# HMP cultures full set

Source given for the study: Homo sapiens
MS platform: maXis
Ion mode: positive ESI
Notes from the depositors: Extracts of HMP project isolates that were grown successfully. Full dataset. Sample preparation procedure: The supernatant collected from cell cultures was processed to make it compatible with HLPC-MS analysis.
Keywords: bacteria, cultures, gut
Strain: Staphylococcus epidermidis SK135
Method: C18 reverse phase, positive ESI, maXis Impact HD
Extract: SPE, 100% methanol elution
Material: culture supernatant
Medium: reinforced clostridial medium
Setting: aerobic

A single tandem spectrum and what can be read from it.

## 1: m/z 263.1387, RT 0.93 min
<84.081, 11> C5H10N+; <86.096, 45> C5H12N+; <110.070, 9>; <120.081, 27>; <129.102, 22>; <136.078, 6>; <217.133, 7> C13H17N2O+ (loss of CH2O2); <227.113, 6>; <244.167, 12>; <263.139, 100> precursor
Assignment: Likely formula C14H18N2O3 ([M+H]+, ion C14H19N2O3+). Estimated probability 0.93.
